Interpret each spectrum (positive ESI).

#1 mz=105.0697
105.070; 100 (C8H9+ (precursor))
79.054; 21 (C6H7+ loss of C2H2)
65.039; 19 (C5H5+ loss of C3H4)
95.049; 14
103.054; 13
58.065; 9
53.039; 5 (C4H5+ loss of C4H4)
70.969; 1
88.076; 1
86.060; 1
62.060; 1
51.023; 1
80.058; 1
ID: Composition C8H9+; not identified further. (p = 0.97). Elutes at 1.7 min.
Ranked candidates for C8H10O [M+H-H2O]+: 0.16 2-Phenylethanol, OCCc1ccccc1; 0.07 1-Phenylethanol, CC(O)c1ccccc1; 0.06 4-Ethylphenol, CCc1ccc(O)cc1; 0.71 other

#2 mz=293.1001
257.080; 100 (C15H13O4+ loss of 2 H2O)
293.099; 64 (C15H17O6+ (precursor))
275.090; 40 (C15H15O5+ loss of H2O)
229.086; 28 (C14H13O3+ loss of CH2O2 + H2O)
199.070; 20
181.060; 13
258.083; 9
201.090; 8 (C13H13O2+ loss of C2H4O4)
125.034; 7
270.009; 7
239.069; 7 (C15H11O3+ loss of 3 H2O)
213.090; 6 (C14H13O2+ loss of CH4O4)
231.100; 5 (C14H15O3+ loss of CH2O3)
157.060; 4
197.060; 4 (C13H9O2+ loss of C2H8O4)
95.085; 4
81.070; 3
276.093; 3
203.107; 3 (C13H15O2+ loss of C2H2O4)
243.067; 3
211.077; 3
247.096; 3
136.062; 3
69.033; 3 (C4H5O+)
207.049; 3
200.074; 3
198.067; 3
215.069; 3 (C13H11O3+ loss of C2H6O3)
71.049; 3
109.100; 3
191.106; 3 (C12H15O2+)
242.057; 3
107.085; 2
174.054; 2
55.054; 2
67.054; 2
ID: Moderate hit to Altenuene, COc1cc(O)c2c(c1)C1=CC(O)C(O)CC1(C)OC2=O; C15H16O6 as [M+H]+. The formula is firmer than the structure. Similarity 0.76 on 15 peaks. Elutes at 1.5 min.

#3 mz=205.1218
205.122; 100 (C13H17O2+ (precursor))
131.085; 57 (C10H11+ loss of C3H6O2)
159.116; 46 (C12H15+ loss of CH2O2)
129.091; 43 (C7H13O2+ loss of C6H4)
187.111; 38 (C13H15O+ loss of H2O)
111.080; 38 (C7H11O+ loss of C6H6O)
145.101; 35 (C11H13+ loss of C2H4O2)
93.070; 34 (C7H9+)
117.069; 27 (C9H9+ loss of C4H8O2)
105.070; 27 (C8H9+)
79.054; 26 (C6H7+)
107.085; 26 (C8H11+ loss of C5H6O2)
188.034; 24
121.065; 22 (C8H9O+ loss of C5H8O)
177.127; 22 (C12H17O+ loss of CO)
159.080; 21 (C11H11O+ loss of C2H6O)
81.070; 20 (C6H9+)
147.080; 20 (C10H11O+ loss of C3H6O)
95.049; 19 (C6H7O+)
133.101; 19 (C10H13+ loss of C3H4O2)
175.111; 19 (C12H15O+ loss of CH2O)
91.054; 19 (C7H7+)
119.085; 19 (C9H11+ loss of C4H6O2)
123.080; 18 (C8H11O+ loss of C5H6O)
161.096; 18 (C11H13O+ loss of C2H4O)
67.054; 17 (C5H7+)
71.049; 17 (C4H7O+)
153.091; 17 (C9H13O2+ loss of C4H4)
69.033; 16 (C4H5O+)
81.033; 16 (C5H5O+)
145.064; 15 (C10H9O+ loss of C3H8O)
135.080; 15 (C9H11O+ loss of C4H6O)
109.065; 15 (C7H9O+ loss of C6H8O)
143.085; 15 (C11H11+ loss of C2H6O2)
169.100; 14 (C13H13+ loss of 2 H2O)
177.090; 14 (C11H13O2+ loss of C2H4)
ID: Composition C13H17O2+; not identified further. (p = 0.99). Elutes at 1.5 min.

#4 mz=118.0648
118.065; 100 (C8H8N+ (precursor))
91.054; 71 (C7H7+ loss of HCN)
95.049; 32
72.081; 22
53.039; 15 (C4H5+ loss of C4H3N)
59.049; 11
105.044; 7
115.054; 6
55.054; 5
57.070; 4
58.065; 3
100.075; 3
60.044; 3
77.038; 3
55.018; 2
ID: Composition C8H8N+; not identified further. (p = 1.00). Elutes at 1.7 min.

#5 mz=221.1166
221.116; 100 (C13H17O3+ (precursor))
121.064; 88 (C8H9O+)
175.111; 73 (C12H15O+ loss of CH2O2)
161.096; 66 (C11H13O+ loss of C2H4O2)
203.106; 66 (C13H15O2+ loss of H2O)
157.101; 61 (C12H13+ loss of CH2O2 + H2O)
93.070; 56 (C7H9+)
111.044; 51 (C6H7O2+)
119.085; 47 (C9H11+)
105.070; 46 (C8H9+)
131.085; 46 (C10H11+ loss of C3H6O3)
175.075; 40 (C11H11O2+ loss of C2H6O)
95.049; 39 (C6H7O+)
135.080; 37 (C9H11O+ loss of C4H6O2)
91.054; 37 (C7H7+)
69.033; 36 (C4H5O+)
147.116; 36 (C11H15+ loss of C2H2O3)
133.101; 32 (C10H13+ loss of C3H4O3)
147.080; 32 (C10H11O+ loss of C3H6O2)
71.049; 29 (C4H7O+)
143.085; 29 (C11H11+ loss of C2H6O3)
185.096; 28 (C13H13O+ loss of 2 H2O)
117.069; 27 (C9H9+)
133.064; 26 (C9H9O+ loss of C4H8O2)
79.054; 25 (C6H7+)
107.085; 25 (C8H11+)
129.070; 23 (C10H9+ loss of C3H8O3)
81.070; 23 (C6H9+)
159.080; 23 (C11H11O+ loss of C2H6O2)
81.033; 23 (C5H5O+)
119.049; 22 (C8H7O+)
85.028; 21 (C4H5O2+)
145.101; 19 (C11H13+ loss of C2H4O3)
97.065; 18 (C6H9O+)
109.065; 18 (C7H9O+)
107.049; 18 (C7H7O+)
ID: Composition C13H17O3+; not identified further. (p = 1.00). Elutes at 1.6 min.

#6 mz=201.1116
165.091; 100 (C10H13O2+ loss of 2 H2O)
183.101; 58 (C10H15O3+ loss of H2O)
201.111; 40 (C10H17O4+ (precursor))
137.096; 30 (C9H13O+ loss of CH2O2 + H2O)
79.054; 28 (C6H7+)
93.070; 28 (C7H9+)
147.080; 27 (C10H11O+ loss of 3 H2O)
119.085; 26 (C9H11+ loss of CH6O4)
109.101; 21 (C8H13+ loss of C2H4O4)
121.101; 18
158.052; 12
81.070; 11 (C6H9+)
95.085; 10 (C7H11+)
123.080; 10 (C8H11O+ loss of C2H6O3)
154.094; 9
123.044; 9 (C7H7O2+ loss of C3H10O2)
131.974; 9
155.107; 8 (C9H15O2+ loss of CH2O2)
67.054; 8 (C5H7+)
91.054; 7 (C7H7+)
121.064; 7 (C8H9O+ loss of C2H8O3)
182.090; 7
97.065; 7 (C6H9O+)
166.094; 6
109.065; 6 (C7H9O+ loss of C3H8O3)
177.979; 5
139.111; 5 (C9H15O+ loss of CH2O3)
157.049; 5 (C7H9O4+ loss of C3H8)
149.984; 5
159.969; 4
95.049; 4 (C6H7O+)
107.085; 4
97.028; 4
129.070; 4
69.070; 3
105.070; 3
ID: Composition C10H17O4+; not identified further. (p = 1.00). Elutes at 1.6 min.

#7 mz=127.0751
81.070; 100 (C6H9+ loss of CH2O2)
85.065; 81 (C5H9O+ loss of C2H2O)
67.054; 17 (C5H7+ loss of C2H4O2)
79.054; 16 (C6H7+ loss of CH4O2)
109.065; 9 (C7H9O+ loss of H2O)
69.033; 8
127.075; 6 (C7H11O2+ (precursor))
83.049; 6 (C5H7O+ loss of C2H4O)
82.073; 5
86.068; 3
57.070; 2
ID: Level 3: related to the [M+H]+ ion of Benzyl alcohol, OCc1ccccc1, with +H2O (+18.0106 Da). That gives C7H11O2+. Suggests water added: a hydrated form, or a less dehydrated ion of the same compound. The link is tentative. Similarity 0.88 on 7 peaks. Elutes at 1.7 min.

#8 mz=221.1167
121.064; 100 (C8H9O+)
221.116; 86 (C13H17O3+ (precursor))
161.096; 66 (C11H13O+ loss of C2H4O2)
175.111; 64 (C12H15O+ loss of CH2O2)
203.106; 60 (C13H15O2+ loss of H2O)
157.101; 54 (C12H13+ loss of CH2O2 + H2O)
93.070; 50 (C7H9+)
111.044; 41 (C6H7O2+)
105.070; 39 (C8H9+)
175.075; 37 (C11H11O2+ loss of C2H6O)
133.101; 36 (C10H13+ loss of C3H4O3)
95.049; 35 (C6H7O+)
69.033; 35 (C4H5O+)
119.085; 35 (C9H11+)
131.085; 33 (C10H11+ loss of C3H6O3)
143.085; 31 (C11H11+ loss of C2H6O3)
85.028; 30 (C4H5O2+)
135.080; 29 (C9H11O+ loss of C4H6O2)
91.054; 28 (C7H7+)
147.080; 27 (C10H11O+ loss of C3H6O2)
185.096; 25 (C13H13O+ loss of 2 H2O)
71.049; 24 (C4H7O+)
147.117; 22 (C11H15+ loss of C2H2O3)
81.070; 21 (C6H9+)
79.054; 20 (C6H7+)
107.085; 19 (C8H11+)
117.070; 19 (C9H9+)
133.065; 19 (C9H9O+ loss of C4H8O2)
129.069; 19 (C10H9+ loss of C3H8O3)
97.065; 18 (C6H9O+)
159.080; 18 (C11H11O+ loss of C2H6O2)
203.069; 17
119.049; 17 (C8H7O+)
109.065; 16 (C7H9O+)
83.049; 15 (C5H7O+)
67.054; 15 (C5H7+)
ID: Composition C13H17O3+; not identified further. (p = 1.00). Elutes at 1.7 min.

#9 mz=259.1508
165.088; 100 (C6H9N6+ loss of C3H10O3)
195.099; 61 (C7H11N6O+ loss of C2H8O2)
151.072; 20
227.125; 18 (C8H15N6O2+ loss of CH4O)
231.065; 12
203.070; 4
166.092; 3
93.070; 3
196.102; 3
83.085; 2
71.049; 2
175.075; 2
ID: C9H19N6O3+; most likely C9H18N6O3 as [M+H]+. No structure assigned. (p = 0.96). Elutes at 1.8 min.
Ranked candidates for C9H18N6O3 [M+H]+: 0.45 COCNc1nc(NCOC)nc(NCOC)n1; 0.24 COCNc1nc(N)nc(N(COC)COC)n1; 0.31 other

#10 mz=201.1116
165.091; 100 (C10H13O2+ loss of 2 H2O)
183.101; 57 (C10H15O3+ loss of H2O)
201.111; 43 (C10H17O4+ (precursor))
137.096; 30 (C9H13O+ loss of CH2O2 + H2O)
93.070; 28 (C7H9+)
79.054; 27 (C6H7+)
147.080; 27 (C10H11O+ loss of 3 H2O)
119.085; 25 (C9H11+ loss of CH6O4)
109.101; 22 (C8H13+ loss of C2H4O4)
121.101; 18
158.052; 12
95.085; 11 (C7H11+)
123.080; 10 (C8H11O+ loss of C2H6O3)
81.070; 10 (C6H9+)
123.044; 9 (C7H7O2+ loss of C3H10O2)
154.094; 9
67.054; 9 (C5H7+)
97.065; 9 (C6H9O+)
121.065; 8 (C8H9O+ loss of C2H8O3)
131.974; 7
91.054; 7 (C7H7+)
155.106; 7 (C9H15O2+ loss of CH2O2)
182.090; 6
166.094; 6
177.979; 5
149.984; 5
157.049; 5 (C7H9O4+ loss of C3H8)
109.065; 5 (C7H9O+ loss of C3H8O3)
139.111; 5 (C9H15O+ loss of CH2O3)
95.049; 4 (C6H7O+)
159.969; 4
62.060; 4
107.085; 4
97.028; 4
129.070; 4
105.070; 3
ID: Composition C10H17O4+; not identified further. (p = 1.00). Elutes at 1.8 min.

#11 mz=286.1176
242.092; 100 (C13H12N3O2+ loss of C2H4O)
118.065; 59 (C8H8N+)
286.118; 59 (C15H16N3O3+ (precursor))
125.034; 53 (C5H5N2O2+)
130.065; 53 (C9H8N+)
113.059; 32 (C6H9O2+)
183.010; 24
158.060; 24 (C10H8NO+)
201.020; 21
268.108; 20 (C15H14N3O2+ loss of H2O)
90.947; 18
212.081; 18 (C12H10N3O+ loss of C3H6O2)
157.076; 15 (C10H9N2+)
185.070; 14 (C11H9N2O+)
142.086; 11 (C7H12NO2+)
97.039; 10 (C4H5N2O+)
241.096; 9 (C14H13N2O2+ loss of CH3NO)
136.953; 9
93.070; 8 (C7H9+)
81.070; 8 (C6H9+)
155.060; 8 (C10H7N2+)
245.028; 7
240.113; 7 (C14H14N3O+ loss of CH2O2)
243.095; 7
72.937; 7
197.107; 6 (C13H13N2+ loss of C2H3NO3)
105.070; 5 (C8H9+)
70.958; 5
225.103; 5
91.054; 5 (C7H7+)
55.935; 5
226.996; 5
224.082; 5 (C13H10N3O+ loss of C2H6O2)
108.958; 5
132.081; 5 (C9H10N+)
269.088; 5
ID: C15H16N3O3+; most likely C15H15N3O3 as [M+H]+. No structure assigned. (p = 0.84). Elutes at 1.7 min.
Ranked candidates: 0.11 CC(O)C1NC(=O)C(=Cc2c[nH]c3ccccc23)NC1=O as [M+H]+ (in silico); 0.05 CC(O)C1NC(=O)C2CC3(O)c4ccccc4NC3N2C1=O as [M+H-H2O]+; 0.04 3-(3-hydroxypropylamino)-4-(1H-indol-3-yl)pyrrole-2,5-dione, O=C1NC(=O)C(c2c[nH]c3ccccc23)=C1NCCCO as [M+H]+; 0.80 other

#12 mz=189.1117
111.080; 100 (C7H11O+ loss of C2H6O3)
129.091; 86 (C7H13O2+ loss of C2H4O2)
83.085; 31 (C6H11+)
93.070; 20 (C7H9+ loss of C2H8O4)
81.070; 20 (C6H9+)
147.080; 13
99.080; 13 (C6H11O+ loss of C3H6O3)
107.085; 11 (C8H11+ loss of CH6O4)
67.054; 9 (C5H7+)
153.091; 9 (C9H13O2+ loss of 2 H2O)
55.054; 8 (C4H7+)
125.096; 8 (C8H13O+ loss of CH2O2 + H2O)
62.982; 7
97.101; 5 (C7H13+ loss of C2H4O4)
112.083; 5
69.033; 5 (C4H5O+)
143.085; 4
127.075; 4 (C7H11O2+ loss of C2H6O2)
95.085; 4
109.064; 4
130.094; 4
105.070; 4
144.101; 3
145.101; 3
79.054; 3
69.070; 3
135.080; 3
91.054; 3
72.081; 3
171.116; 3
71.049; 3
57.034; 2
148.084; 2
123.080; 2
119.085; 2
162.055; 2
ID: C9H17O4+; most likely C9H16O4 as [M+H]+. No structure assigned. (p = 0.85). Elutes at 1.5 min.

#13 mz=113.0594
113.059; 100 (C6H9O2+ (precursor))
69.033; 66 (C4H5O+ loss of C2H4O)
67.054; 20 (C5H7+ loss of CH2O2)
95.049; 12 (C6H7O+ loss of H2O)
68.049; 11
71.049; 11 (C4H7O+ loss of C2H2O)
70.029; 9
72.937; 7
96.081; 7
96.008; 6
57.034; 5 (C3H5O+ loss of C3H4O)
79.054; 5
90.947; 5
85.065; 5 (C5H9O+ loss of CO)
69.070; 4 (C5H9+ loss of CO2)
83.049; 4 (C5H7O+ loss of CH2O)
95.085; 3
94.028; 3
95.013; 2
85.028; 2
53.002; 2
55.054; 2
70.037; 2
97.065; 2
55.018; 2
108.958; 2
72.081; 2
70.065; 1
65.039; 1
ID: Composition C6H9O2+; not identified further. May be an in-source fragment. (p = 1.00). Elutes at 1.7 min.

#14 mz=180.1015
135.080; 100 (C9H11O+ loss of CH3NO)
163.075; 65 (C10H11O2+ loss of NH3)
107.085; 51 (C8H11+ loss of C2H3NO2)
95.049; 50 (C6H7O+ loss of C4H7NO)
121.064; 47 (C8H9O+ loss of C2H5NO)
180.101; 44 (C10H14NO2+ (precursor))
117.070; 43 (C9H9+ loss of CH5NO2)
93.070; 38 (C7H9+ loss of C3H5NO2)
79.054; 26 (C6H7+)
119.085; 18 (C9H11+ loss of CH3NO2)
139.039; 17
91.054; 15 (C7H7+ loss of C3H7NO2)
120.044; 15 (C7H6NO+ loss of C3H8O)
107.049; 13 (C7H7O+ loss of C3H7NO)
105.070; 13 (C8H9+ loss of C2H5NO2)
67.054; 11 (C5H7+)
111.968; 11
161.059; 9
111.044; 9 (C6H7O2+ loss of C4H7N)
56.965; 8
151.073; 8
133.065; 8 (C9H9O+ loss of CH5NO)
162.091; 7 (C10H12NO+ loss of H2O)
137.060; 7 (C8H9O2+ loss of C2H5N)
145.064; 7 (C10H9O+ loss of H2O + NH3)
120.081; 7 (C8H10N+ loss of C2H4O2)
83.049; 7 (C5H7O+ loss of C5H7NO)
69.033; 7 (C4H5O+)
55.018; 7 (C3H3O+)
135.044; 6 (C8H7O2+ loss of C2H7N)
129.979; 6
138.091; 6 (C8H12NO+ loss of C2H2O)
112.039; 6 (C5H6NO2+ loss of C5H8)
95.085; 5 (C7H11+ loss of C3H3NO2)
136.084; 5
122.060; 5 (C7H8NO+ loss of C3H6O)
ID: Composition C10H14NO2+; not identified further. (p = 1.00). Elutes at 1.6 min.

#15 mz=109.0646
109.065; 100 (C7H9O+ (precursor))
81.070; 90 (C6H9+ loss of CO)
79.054; 51 (C6H7+ loss of CH2O)
67.054; 41 (C5H7+ loss of C2H2O)
53.039; 12 (C4H5+ loss of C3H4O)
81.033; 11 (C5H5O+ loss of C2H4)
87.004; 10
91.054; 7 (C7H7+ loss of H2O)
82.073; 4
94.041; 4
65.039; 3
107.049; 2
80.057; 2
ID: Composition C7H9O+; not identified further. (p = 1.00). Elutes at 1.7 min.

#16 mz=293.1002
257.080; 100 (C15H13O4+ loss of 2 H2O)
293.099; 62 (C15H17O6+ (precursor))
275.091; 37 (C15H15O5+ loss of H2O)
229.085; 24 (C14H13O3+ loss of CH2O2 + H2O)
212.000; 14
270.005; 13
258.083; 8
201.091; 7 (C13H13O2+ loss of C2H4O4)
239.069; 6 (C15H11O3+ loss of 3 H2O)
231.101; 5 (C14H15O3+ loss of CH2O3)
213.091; 5 (C14H13O2+ loss of CH4O4)
211.075; 4 (C14H11O2+ loss of CH6O4)
69.033; 4 (C4H5O+)
93.070; 4
198.067; 4
230.010; 4
81.070; 4
95.085; 4
243.065; 4
230.089; 3
276.094; 3
247.097; 3
275.200; 3
130.029; 3
124.952; 3
203.106; 3 (C13H15O2+ loss of C2H2O4)
107.085; 3
197.059; 3
56.965; 3
83.085; 3
215.069; 3
199.071; 3
245.114; 3
187.075; 2
79.054; 2
109.101; 2
ID: Level 3: C15H16O6 | [M+H]+ | Altenuene or isomer | COc1cc(O)c2c(c1)C1=CC(O)C(O)CC1(C)OC2=O. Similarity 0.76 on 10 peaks. Elutes at 1.7 min.

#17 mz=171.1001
111.080; 100 (C7H11O+ loss of C2H4O2)
171.098; 33
139.039; 26
93.070; 17 (C7H9+ loss of C2H6O3)
111.044; 15 (C6H7O2+ loss of C3H8O)
107.085; 13 (C8H11+ loss of CH2O2 + H2O)
148.977; 11
83.085; 11 (C6H11+ loss of C3H4O3)
156.041; 11
67.054; 10 (C5H7+)
89.071; 9
153.091; 8 (C9H13O2+ loss of H2O)
55.054; 7 (C4H7+)
125.096; 6 (C8H13O+ loss of CH2O2)
83.049; 5 (C5H7O+ loss of C4H8O2)
72.044; 5
81.070; 5 (C6H9+ loss of C3H6O3)
79.054; 5 (C6H7+ loss of C3H8O3)
154.032; 5
109.065; 5 (C7H9O+ loss of C2H6O2)
125.059; 5 (C7H9O2+ loss of C2H6O)
112.083; 5
153.054; 4
57.034; 4 (C3H5O+)
130.966; 4
155.034; 3
129.091; 3
148.018; 3
143.085; 3
69.070; 3
69.033; 3
135.080; 3
97.065; 3
71.049; 3
125.961; 3
110.036; 2
ID: C9H15O3+; most likely C9H14O3 as [M+H]+. No structure assigned. (p = 0.92). Elutes at 1.6 min.

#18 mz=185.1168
121.101; 100
81.070; 99 (C6H9+)
185.117; 79 (C10H17O3+ (precursor))
167.106; 64 (C10H15O2+ loss of H2O)
123.116; 31 (C9H15+ loss of CH2O3)
67.054; 25 (C5H7+)
149.096; 23 (C10H13O+ loss of 2 H2O)
93.070; 22 (C7H9+ loss of C3H8O3)
125.059; 17 (C7H9O2+ loss of C3H8O)
79.054; 16 (C6H7+)
126.091; 13
57.070; 12 (C4H9+)
102.091; 11
102.055; 10
139.111; 8 (C9H15O+ loss of CH2O2)
95.085; 8 (C7H11+ loss of C3H6O3)
84.959; 7
139.075; 7 (C8H11O2+ loss of C2H6O)
122.104; 7
85.028; 6 (C4H5O2+)
97.065; 6 (C6H9O+ loss of C4H8O2)
131.085; 6 (C10H11+ loss of 3 H2O)
167.070; 5
111.044; 5 (C6H7O2+ loss of C4H10O)
85.064; 5 (C5H9O+)
168.110; 4
82.073; 4
57.034; 4
123.080; 4
107.085; 4
121.065; 3
55.054; 3
69.070; 3
124.120; 2
125.023; 2
111.080; 2
ID: C10H17O3+; most likely C10H16O3 as [M+H]+. No structure assigned. (p = 0.94). Elutes at 1.6 min.

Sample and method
Species: Alternaria
Mass spectrometer: Q Exactive
Run details: time: 3 weeks; material: fungal culture extract; method: C18 reverse phase, positive ESI, Q Exactive; extract: ethyl acetate
Study: Chemical and Genetic Fungal Diversity
